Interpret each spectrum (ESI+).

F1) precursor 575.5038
145.100 11
147.117 14
149.132 24
159.116 12
161.131 7
163.147 10
167.141 8
173.133 10
177.162 5
205.196 17
223.206 17 C15H27O+
240.232 5
241.216 4 C15H29O2+
258.243 8
289.288 11 C21H37+
299.272 7
315.268 15 C22H35O+
316.274 7
317.284 100 C22H37O+
318.288 25
333.276 5
335.293 10 C22H39O2+
336.298 6
539.481 29 C37H63O2+ (loss of 2 H2O)
540.486 14
557.496 46
558.496 20
Annotation: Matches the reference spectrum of *OCCCCCCCCCCCCCCC(=O)O with * = one 22:3 acyl chain: C37H66O4, ion [M+H]+. tR 7.6 min.

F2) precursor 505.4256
145.084 37
147.116 9
149.132 26
151.148 6 C11H19+
153.127 97 C10H17O+
154.134 8
155.059 11
158.061 5
159.117 21
161.107 100
163.148 12
165.164 10 C12H21+
166.167 4
168.057 4
171.137 15
173.130 9
175.147 5 C13H19+
177.165 11
179.144 7 C12H19O+
187.144 8
189.163 10 C14H21+
235.207 5
251.198 8
265.220 6
279.232 8 C18H31O2+
289.288 9 C21H37+
299.273 18 C22H35+
317.283 99 C22H37O+ (loss of C10H20O3)
318.288 34
319.287 8
335.295 50
336.296 18
392.386 9
492.419 70
502.383 7
503.357 7
Annotation: C32H56O4, seen as [M+H]+: FA 22:3 ester of 3-hydroxydecanoic acid. Class: fatty acid ester. tR 6.8 min.

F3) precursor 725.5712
245.153 8 C16H21O2+
335.295 17
336.299 4
337.253 6
353.247 11 C24H33O2+
355.264 100 C24H35O2+
356.266 25
371.258 4 C24H35O3+
373.273 6 C24H37O3+
Annotation: C46H76O6, seen as [M+H]+: *OC1CCC2(C)C(C1)CC(O)C1C2CC(O)C2(C)C(C(C)CCC(=O)O)CCC12 with * = one 22:3 acyl chain. tR 6.6 min.

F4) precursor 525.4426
148.075 5 C9H10NO+
159.092 65 C10H11N2+
160.075 100 C10H10NO+
161.079 15
177.103 51 C10H13N2O+
178.106 4
507.428 14
508.435 4
522.597 13
523.602 9
525.440 10 C34H57N2O2+ (precursor)
Annotation: [M+H]+ of FA 24:1 amide of serotonin, C34H56N2O2; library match, given at the level the spectrum supports. (N-acyl amide). tR 6.7 min.

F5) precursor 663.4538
383.140 10 C22H24O4P+
439.204 34 C26H32O4P+
440.206 9
495.267 100 C30H40O4P+ (loss of C12H24)
496.269 32
497.271 6
551.329 58 C34H48O4P+ (loss of C8H16)
552.333 24
553.337 4
607.392 34 C38H56O4P+ (loss of C4H8)
608.395 13
663.458 14 C42H64O4P+ (precursor)
Annotation: C42H63O4P, seen as [M+H]+. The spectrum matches Tris(2,4-di-tert-butylphenyl)phosphate, CC(C)(C)c1ccc(OP(=O)(Oc2ccc(C(C)(C)C)cc2C(C)(C)C)Oc2ccc(C(C)(C)C)cc2C(C)(C)C)c(C(C)(C)C)c1 (MSI level 2). (Organic acids and derivatives / Organic phosphoric acids and derivatives). tR 7.7 min.

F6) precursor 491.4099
145.101 10
147.116 7
149.132 13
151.147 6 C11H19+
157.122 15 C9H17O2+
159.115 10
161.134 6
163.149 6
173.134 8
175.149 5 C13H19+
235.205 5 C16H27O+
265.217 4
279.233 9
289.289 11 C21H37+
299.273 8 C22H35+ (loss of C9H20O4)
317.284 100 C22H37O+ (loss of C9H18O3)
318.287 30
335.295 61 C22H39O2+ (loss of C9H16O2)
336.300 21
Annotation: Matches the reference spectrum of *OC(CCCCCC)CC(=O)O with * = one 22:3 acyl chain: C31H54O4, ion [M+H]+. tR 6.5 min.

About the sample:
Mass spectrometer: maXis
Preparation in this study: Chemically synthesized acyl ester mixtures; LC-MS/MS on Bruker maXis HD Q-ToF, Kinetex polar C18 column, water/acetonitrile with 0.1% formic acid gradient, positive mode.
Sample metadata: run type: standard; material: synthetic acyl ester mixture with fatty acid C22:3; method: LC-MS/MS, maXis Q-ToF, positive mode
Study: Synthetic mixtures of acyl esters
Keywords: acyl esters, lipid
Repository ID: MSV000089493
